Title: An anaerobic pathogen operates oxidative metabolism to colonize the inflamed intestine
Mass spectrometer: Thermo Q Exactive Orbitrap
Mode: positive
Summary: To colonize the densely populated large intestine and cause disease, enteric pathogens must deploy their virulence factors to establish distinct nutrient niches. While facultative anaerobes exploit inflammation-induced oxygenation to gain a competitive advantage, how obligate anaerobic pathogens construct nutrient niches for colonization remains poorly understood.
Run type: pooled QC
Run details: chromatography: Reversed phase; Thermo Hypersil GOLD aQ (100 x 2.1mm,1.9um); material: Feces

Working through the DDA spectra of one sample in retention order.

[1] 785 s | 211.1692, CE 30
[69.0699,3]; [71.0492,8] <C4H7O+>; [81.0703,2]; [95.0860,5] <C7H11+>; [107.0855,3]; [109.1011,2]; [111.0441,15] <C6H7O2+>; [111.0804,2]; [113.0597,3]; [123.0805,100] <C8H11O+>; [123.1166,2]; [125.0962,10] <C8H13O+>; [127.0745,3]; [137.0963,3]; [141.0916,5] <C8H13O2+>; [151.1121,12] <C10H15O+>; [153.0912,80] <C9H13O2+>; [165.1277,11] <C11H17O+>; [169.1226,3]; [193.1228,10]; [193.1588,8] <C13H21O+>; [211.1697,3] <C13H23O2+ precursor>
Composition C13H23O2+; not identified further. Confidence 1.00.

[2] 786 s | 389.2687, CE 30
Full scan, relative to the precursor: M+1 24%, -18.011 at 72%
[81.0704,5] <C6H9+>; [95.0860,15] <C7H11+>; [145.1009,4]; [147.1170,4]; [157.1017,7] <C12H13+>; [159.1173,5] <C12H15+>; [199.1485,7] <C15H19+>; [209.1327,5] <C16H17+>; [211.1485,11] <C16H19+>; [213.1636,6] <C16H21+>; [223.1498,5]; [252.1872,8]; [253.1952,5] <C19H25+>; [270.1984,9]; [271.1698,4] <C18H23O2+>; [271.2058,5] <C19H27O+>; [317.2260,6] <C24H29+>; [325.2539,4] <C23H33O+>; [335.2373,24] <C24H31O+>; [353.2477,100] <C24H33O2+>; [371.2582,88] <C24H35O3+>; [389.2715,17] <C24H37O4+ precursor>
Composition C24H37O4+; not identified further. Likely class: Steroids and steroid derivatives. Confidence 1.00.

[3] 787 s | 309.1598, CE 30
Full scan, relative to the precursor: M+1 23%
[107.0492,8] <C7H7O+>; [144.0810,100] <C10H10N+>; [161.1075,13] <C10H13N2+>; [166.0869,2]; [186.0911,1]; [273.1850,2]; [291.1951,2]; [292.1326,3]; [309.1605,20] <C19H21N2O2+ precursor>
Tentative composition C19H21N2O2+. Confidence 0.68.

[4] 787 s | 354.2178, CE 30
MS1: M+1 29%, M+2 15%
[59.0496,6] <C3H7O+>; [69.0696,5] <C5H9+>; [71.9207,5]; [107.0494,7] <C7H7O+>; [135.1604,5]; [144.0809,100] <C10H10N+>; [161.1078,12] <C10H13N2+>; [186.2327,4]; [212.1523,5]; [288.8436,4]; [309.1599,100] <C19H21N2O2+>; [336.2408,4]
C21H28N3O2+; most likely C21H24N2O2 as [M+NH4]+. No structure assigned. Confidence 0.77.
Ranked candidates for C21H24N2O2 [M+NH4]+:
  O=C(CCCCc1ccc(O)cc1)NCCc1c[nH]c2ccccc12 (in silico) 7%
  CCOc1ccc(CCC(=O)NCCc2c[nH]c3ccccc23)cc1 (in silico) 3%
  none of these 90%

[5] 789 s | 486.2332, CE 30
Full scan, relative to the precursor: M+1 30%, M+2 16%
[81.0703,3]; [85.0288,3]; [113.0238,4]; [137.0598,18] <C8H9O2+>; [141.0180,15] <C6H5O4+>; [149.0596,5] <C9H9O2+>; [161.0601,7] <C10H9O2+>; [163.0753,11] <C10H11O2+>; [177.0911,67] <C11H13O2+>; [189.0916,6] <C12H13O2+>; [191.1070,5] <C12H15O2+>; [201.0917,3]; [203.0711,4] <C12H11O3+>; [233.0815,4]; [247.1692,10] <C16H23O2+>; [257.1530,21] <C17H21O2+>; [275.1299,4]; [275.1643,100] <C17H23O3+>; [277.0727,5]; [293.1748,37] <C17H25O4+>; [317.1762,4]; [433.1876,3]
C23H36NO10+; most likely C23H32O10 as [M+NH4]+. No structure assigned. Confidence 0.97.
